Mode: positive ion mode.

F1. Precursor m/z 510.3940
510.3938(100) (C33H52NO3+ (precursor))
290.2110(13) (C18H28NO2+)
276.1954(5) (C17H26NO2+)
291.2151(3)
121.1012(2)
95.0859(2) (C7H11+)
107.0857(2) (C8H11+)
74.0969(1) (C4H12N+)
109.1014(1) (C8H13+)
119.0856(1) (C9H11+)
133.1014(1)
135.1170(1)
452.3525(1) (C30H46NO2+ (C3H6O lost))
81.0704(1) (C6H9+)
161.1325(1)
173.1326(1)
159.1167(1)
277.1987(1)
Annotation: Precursor ion composition C33H52NO3+; no structure assigned. Elutes at 375 s.

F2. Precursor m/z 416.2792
253.1947(100) (C19H25+ (C6H13NO4 lost))
58.0658(87)
243.1377(49) (C16H19O2+ (C9H19NO2 lost))
197.1323(41) (C15H17+)
299.2002(36) (C20H27O2+ (C5H11NO2 lost))
74.0970(35)
271.2050(21) (C19H27O+ (C6H11NO3 lost))
254.1983(21)
211.1480(19) (C16H19+)
257.1534(13) (C17H21O2+ (C8H17NO2 lost))
189.1271(11) (C13H17O+)
95.0859(10) (C7H11+)
300.2034(9)
244.1413(9)
171.1165(9)
81.0704(8) (C6H9+)
198.1358(7)
169.1007(7) (C13H13+)
Annotation: The ion is C25H38NO4+. Likely class: Prenol lipids. Estimated probability 1.00. Elutes at 374 s.

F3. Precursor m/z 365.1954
167.1065(100) (C10H15O2+ (C10H14O4 lost))
107.0858(79) (C8H11+)
149.0961(15) (C10H13O+)
179.0701(14) (C10H11O3+ (C10H18O3 lost))
168.1100(13)
74.0970(12)
121.1013(11)
259.1328(11) (C16H19O3+ (C4H10O3 lost))
108.0891(7)
301.1791(7) (C19H25O3+ (CH2O2 + H2O lost))
93.0703(5) (C7H9+)
60.0451(5)
260.1392(5)
95.0859(4) (C7H11+)
306.1461(4)
287.1279(4)
81.0705(3)
105.0702(3)
Annotation: C20H29O6+; most likely C20H28O6 as [M+H]+. No structure assigned. Estimated probability 0.90. Elutes at 378 s.

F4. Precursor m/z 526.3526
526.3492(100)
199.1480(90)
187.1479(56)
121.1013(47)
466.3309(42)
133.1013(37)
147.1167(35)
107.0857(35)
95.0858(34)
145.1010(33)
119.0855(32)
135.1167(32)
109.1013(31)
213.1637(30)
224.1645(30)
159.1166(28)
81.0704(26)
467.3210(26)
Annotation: Unknown. Elutes at 370 s.

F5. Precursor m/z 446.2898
269.2260(100) (C20H29+ (C6H11NO5 lost))
74.0970(54) (C4H12N+)
173.1324(41)
161.1324(35)
213.1636(31) (C16H21+)
270.2295(25)
159.1168(22)
147.1168(18)
187.1480(17) (C14H19+)
123.1169(16)
60.0451(16) (C2H6NO+)
131.0856(14)
133.1012(13)
199.1481(13) (C15H19+)
95.0859(13) (C7H11+)
171.1167(12)
185.1324(12)
387.2527(11) (C24H35O4+ (C2H5NO lost))
Annotation: The ion is C26H40NO5+. Estimated probability 0.98. Elutes at 379 s.

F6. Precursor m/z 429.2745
311.2003(100) (C21H27O2+ (C4H10N2O2 lost))
251.1793(90) (C19H23+ (C6H14N2O4 lost))
312.2037(24)
252.1828(20)
145.1012(11)
236.1558(11) (C18H20+•)
195.1169(10) (C15H15+)
157.1012(7)
171.1169(4)
279.1743(4) (C20H23O+ (C5H14N2O3 lost))
209.1325(4)
60.0451(3)
136.0621(3)
313.2063(3)
95.0859(3)
237.1606(2)
181.1009(2)
183.1171(2)
Annotation: The ion is C25H37N2O4+. This ion alone may not settle the call. Estimated probability 0.91. Elutes at 373 s.

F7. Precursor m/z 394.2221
74.0970(100)
259.1693(35) (C17H23O2+ (C4H9NO4 lost))
163.0754(23) (C10H11O2+)
60.0450(17)
123.0442(17) (C7H7O2+)
95.0859(14) (C7H11+)
121.1012(12)
81.0704(11) (C6H9+)
93.0703(11) (C7H9+)
57.0705(11) (C4H9+)
159.0804(10) (C11H11O+)
203.1791(10) (C15H23+ (C6H9NO6 lost))
107.0859(9) (C8H11+)
133.1014(9)
109.1015(9) (C8H13+)
119.0855(8) (C9H11+)
147.1165(8)
101.0238(8) (C4H5O3+)
Annotation: The ion is C21H32NO6+. Estimated probability 1.00. Elutes at 377 s.

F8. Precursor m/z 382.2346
382.2350(100) (C22H33NNaO3+ (precursor))
74.0970(11) (C4H12N+)
338.2450(7) (C21H33NNaO+ (CO2 lost))
82.0269(4) (C2H5NNaO+)
60.0451(4) (C2H6NO+)
95.0858(4) (C7H11+)
324.1964(3)
107.0860(3) (C8H11+)
121.1014(3)
322.2740(3)
81.0703(3) (C6H9+)
306.1843(2)
93.0704(2) (C7H9+)
342.2056(2)
135.1167(2)
296.2001(2)
366.2047(2) (C21H29NNaO3+ (CH4 lost))
109.1013(2) (C8H13+)
Annotation: C22H33NNaO3+; most likely C22H33NO3 as [M+Na]+. No structure assigned. Likely class: Prenol lipids. This ion alone may not settle the call. Estimated probability 0.90. Elutes at 371 s.

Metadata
Source given for the study: environmental samples
Acquired on: Q Exactive HF
Preparation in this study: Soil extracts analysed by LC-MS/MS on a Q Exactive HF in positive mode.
Sample: setting: forest; material: forest soil; method: positive mode LC-MS/MS, Q Exactive HF
Dataset: Tuebingen Forest Soil Meta-Metabolome
MassIVE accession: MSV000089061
